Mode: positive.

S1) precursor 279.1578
95.085 (6, C7H11+), 109.101 (4, C8H13+), 123.116 (4, C9H15+), 137.132 (3, C10H17+), 149.023 (100, C8H5O3+)
-> Tentative: Dibutyl phthalate (C16H22O4, [M+H]+), CCCCOC(=O)c1ccccc1C(=O)OCCCC, or a close isomer. Class: Benzene and substituted derivatives. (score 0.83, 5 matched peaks). RT 5.6 min.

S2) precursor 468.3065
104.107 (46, C5H14NO+), 184.073 (100, C5H15NO4P+), 285.242 (4), 450.297 (11, C22H45NO6P+), 468.307 (28, precursor)
-> Lipid: LPC 14:0 (C22H46NO7P, [M+H]+). Branching and the place of the chain on the backbone are not determined. RT 6.2 min.

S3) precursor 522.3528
104.107 (46, C5H14NO+), 184.073 (100, C5H15NO4P+), 339.289 (3), 504.344 (12, C26H51NO6P+), 522.354 (28, precursor)
-> Lipid: LPC 18:1 (C26H52NO7P, [M+H]+). RT 7.6 min.

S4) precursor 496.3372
104.107 (48, C5H14NO+), 184.073 (100, C5H15NO4P+), 258.109 (3), 313.273 (4), 478.328 (11, C24H49NO6P+), 496.339 (27, precursor)
-> Fragments are those of a lysophosphatidylcholine. Mass fits LPC 16:0, C24H50NO7P, as [M+H]+. The spectrum gives chain length, not branching or attachment site. RT 7.6 min.

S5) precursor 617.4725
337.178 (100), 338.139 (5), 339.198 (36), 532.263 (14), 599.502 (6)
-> Unknown. RT 8.2 min.

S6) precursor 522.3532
104.107 (44, C5H14NO+), 184.073 (100, C5H15NO4P+), 339.289 (3), 504.344 (11, C26H51NO6P+), 522.354 (26, precursor)
-> LPC 18:1, C26H52NO7P, [M+H]+; lysophosphatidylcholine by its class-specific fragments. The chain is known only by its carbons and double bonds. RT 7.9 min.

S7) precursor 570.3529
104.107 (50, C5H14NO+), 184.073 (100, C5H15NO4P+), 510.266 (6), 511.269 (6), 552.344 (9, C30H51NO6P+), 570.354 (17, precursor)
-> lysophosphatidylcholine; LPC 22:5; C30H52NO7P; [M+H]+. Double-bond position and branching are not determined. RT 7.2 min.

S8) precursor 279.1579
95.085 (11, C7H11+), 109.101 (6, C8H13+), 123.117 (5, C9H15+), 135.116 (3, C10H15+), 137.132 (4, C10H17+), 149.023 (100, C8H5O3+), 173.133 (4), 261.221 (4)
-> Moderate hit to Dibutyl phthalate, CCCCOC(=O)c1ccccc1C(=O)OCCCC; C16H22O4 as [M+H]+. The formula is firmer than the structure. Class: Benzenoids > Benzene and substituted derivatives. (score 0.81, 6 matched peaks). RT 5.9 min.

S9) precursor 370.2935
81.111 (9), 95.091 (5), 98.113 (10), 123.044 (100, C7H7O2+), 149.142 (3), 154.051 (44), 161.088 (3), 199.112 (22, C14H15O+), 203.178 (5, C15H23+), 217.137 (6), 310.178 (3), 311.292 (13, C20H39O2+), 314.177 (7), 324.301 (9), 325.367 (4), 339.281 (8), 352.223 (6)
-> Composition C21H40NO4+; not identified further. Confidence 0.91. RT 10.8 min.

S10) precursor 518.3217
104.107 (41, C5H14NO+), 184.073 (100, C5H15NO4P+), 500.313 (9, C26H47NO6P+), 518.323 (19, precursor)
-> Fragments are those of a lysophosphatidylcholine. Mass fits LPC 18:3, C26H48NO7P, as [M+H]+. The chain is known only by its carbons and double bonds. RT 6.2 min.

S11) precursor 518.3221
104.107 (42, C5H14NO+), 184.073 (100, C5H15NO4P+), 500.313 (10, C26H47NO6P+), 518.323 (20, precursor)
-> Fragments are those of a lysophosphatidylcholine. Mass fits LPC 18:3, C26H48NO7P, as [M+H]+. RT 6.1 min.

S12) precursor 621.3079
147.117 (3), 159.080 (7, C11H11O+), 193.041 (6), 213.164 (9, C16H21+), 215.143 (24, C15H19O+), 223.052 (33, C11H12O3P+), 241.062 (4), 241.195 (4), 243.174 (8, C17H23O+), 271.205 (43, C19H27O+), 279.114 (46, C15H20O3P+), 297.124 (4, C15H22O4P+), 335.176 (29, C19H28O3P+), 377.091 (4, C15H23O7P2+), 397.059 (6, C17H19O7P2+), 433.153 (24, C19H31O7P2+), 453.122 (40, C21H27O7P2+), 509.184 (93, C25H35O7P2+), 565.247 (11, C29H43O7P2+), 621.310 (100, precursor)
-> C33H51O7P2+; most likely C33H50O7P2 as [M+H]+. No structure assigned. Class: Benzene and substituted derivatives. Confidence 0.96. RT 11.9 min.
Ranked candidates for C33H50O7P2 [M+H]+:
- CC(C)(C)c1ccc(OP2OCC3(CO2)COP(=O)(Oc2ccc(C(C)(C)C)cc2C(C)(C)C)OC3)c(C(C)(C)C)c1: 0.30
- CC(C)(C)c1ccc(OP2(=O)OCC3(CO2)COP(=O)(c2ccc(C(C)(C)C)cc2C(C)(C)C)OC3)c(C(C)(C)C)c1 (in silico): 0.04
- other: 0.66

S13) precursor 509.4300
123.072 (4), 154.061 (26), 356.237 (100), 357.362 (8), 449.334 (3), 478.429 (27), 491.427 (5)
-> Not annotated. RT 9.9 min.

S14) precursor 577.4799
95.085 (6, C7H11+), 97.101 (5, C7H13+), 109.101 (4, C8H13+), 121.101 (8, C9H13+), 123.117 (4, C9H15+), 125.096 (5, C8H13O+), 139.111 (11, C9H15O+), 149.023 (5, C8H5O3+), 171.101 (4, C9H15O3+), 185.117 (9, C10H17O3+), 263.236 (4, C18H31O+), 279.231 (16, C18H31O2+), 375.361 (5, C26H47O+), 391.356 (6, C26H47O2+), 415.355 (4, C28H47O2+), 429.371 (4, C29H49O2+), 433.367 (8, C28H49O3+), 513.465 (5, C35H61O2+), 523.450 (11, C36H59O2+), 541.460 (45, C36H61O3+), 559.471 (60, C36H63O4+), 577.481 (100, precursor)
-> Composition C36H65O5+; not identified further. Confidence 0.99. RT 8.3 min.

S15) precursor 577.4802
95.085 (5, C7H11+), 97.101 (5, C7H13+), 109.101 (3, C8H13+), 121.101 (8, C9H13+), 123.117 (3, C9H15+), 125.096 (3, C8H13O+), 139.111 (12, C9H15O+), 185.117 (9, C10H17O3+), 263.236 (4, C18H31O+), 279.231 (10, C18H31O2+), 289.253 (3, C20H33O+), 357.351 (4, C26H45+), 375.362 (4, C26H47O+), 391.356 (4, C26H47O2+), 415.355 (4, C28H47O2+), 429.372 (4, C29H49O2+), 433.366 (9, C28H49O3+), 513.466 (6, C35H61O2+), 523.450 (13, C36H59O2+), 541.461 (49, C36H61O3+), 559.471 (64, C36H63O4+), 577.481 (100, precursor)
-> Composition C36H65O5+; not identified further. Confidence 0.99. RT 8.1 min.

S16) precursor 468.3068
104.107 (44, C5H14NO+), 184.073 (100, C5H15NO4P+), 285.242 (4, C17H33O3+), 450.297 (12, C22H45NO6P+), 468.307 (29, precursor)
-> Fragments are those of a lysophosphatidylcholine. Mass fits LPC 14:0, C22H46NO7P, as [M+H]+. The spectrum gives chain length, not branching or attachment site. RT 6.1 min.

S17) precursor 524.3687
104.107 (47, C5H14NO+), 184.073 (100, C5H15NO4P+), 258.110 (3), 341.304 (4), 506.360 (14, C26H53NO6P+), 524.371 (32, precursor)
-> [M+H]+ of LPC 18:0, C26H54NO7P (rule-based lipid annotation). RT 8.9 min.

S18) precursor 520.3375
104.107 (45, C5H14NO+), 184.073 (100, C5H15NO4P+), 337.273 (3), 502.328 (11, C26H49NO6P+), 520.339 (23, precursor)
-> LPC 18:2, C26H50NO7P, [M+H]+; lysophosphatidylcholine by its class-specific fragments. The chain is known only by its carbons and double bonds. RT 6.9 min.

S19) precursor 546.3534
104.107 (40, C5H14NO+), 184.073 (100, C5H15NO4P+), 528.344 (9, C28H51NO6P+), 546.354 (18, precursor)
-> LPC 20:3, C28H52NO7P, [M+H]+; lysophosphatidylcholine by its class-specific fragments. Double-bond position and branching are not determined. RT 7.3 min.

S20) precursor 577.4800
95.085 (8, C7H11+), 97.101 (9, C7H13+), 109.101 (6, C8H13+), 121.101 (7, C9H13+), 123.117 (5, C9H15+), 125.096 (13, C8H13O+), 139.111 (10, C9H15O+), 149.023 (10, C8H5O3+), 171.101 (11, C9H15O3+), 185.117 (8, C10H17O3+), 193.049 (6, C10H9O4+), 279.231 (15, C18H31O2+), 375.361 (6, C26H47O+), 391.355 (7, C26H47O2+), 415.355 (5, C28H47O2+), 429.372 (5, C29H49O2+), 433.366 (10, C28H49O3+), 513.465 (8, C35H61O2+), 523.450 (14, C36H59O2+), 541.460 (54, C36H61O3+), 559.471 (80, C36H63O4+), 577.482 (100, precursor)
-> C36H65O5+; most likely C36H64O5 as [M+H]+. No structure assigned. Confidence 0.82. RT 8.5 min.

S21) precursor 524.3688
104.107 (43, C5H14NO+), 184.073 (100, C5H15NO4P+), 341.304 (3), 506.360 (12, C26H53NO6P+), 524.370 (26, precursor)
-> Fragments are those of a lysophosphatidylcholine. Mass fits LPC 18:0, C26H54NO7P, as [M+H]+. RT 9.3 min.

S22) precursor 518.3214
104.107 (29, C5H14NO+), 184.073 (100, C5H15NO4P+), 375.172 (3), 431.234 (3), 500.313 (8, C26H47NO6P+), 518.324 (16, precursor)
-> Lipid: LPC 18:3 (C26H48NO7P, [M+H]+). RT 5.9 min.

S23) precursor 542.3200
104.107 (41, C5H14NO+), 146.981 (4), 483.247 (100, C23H41NaO7P+), 542.320 (28, precursor)
-> C26H50NNaO7P+; most likely C26H50NO7P as [M+Na]+. No structure assigned. Class: Glycerophospholipids. Confidence 0.99. RT 6.7 min.

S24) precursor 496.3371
104.107 (44, C5H14NO+), 184.073 (100, C5H15NO4P+), 313.273 (4), 478.328 (12, C24H49NO6P+), 496.339 (26, precursor)
-> Fragments are those of a lysophosphatidylcholine. Mass fits LPC 16:0, C24H50NO7P, as [M+H]+. RT 7.8 min.

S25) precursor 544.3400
104.107 (47, C5H14NO+), 184.073 (100, C5H15NO4P+), 484.251 (11), 485.253 (18), 526.328 (8, C28H49NO6P+), 544.338 (16, precursor)
-> [M+H]+ of LPC 20:4, C28H50NO7P (rule-based lipid annotation). RT 6.8 min.

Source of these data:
Source: Homo sapiens
MS platform: LTQ Velos ETD
Preparation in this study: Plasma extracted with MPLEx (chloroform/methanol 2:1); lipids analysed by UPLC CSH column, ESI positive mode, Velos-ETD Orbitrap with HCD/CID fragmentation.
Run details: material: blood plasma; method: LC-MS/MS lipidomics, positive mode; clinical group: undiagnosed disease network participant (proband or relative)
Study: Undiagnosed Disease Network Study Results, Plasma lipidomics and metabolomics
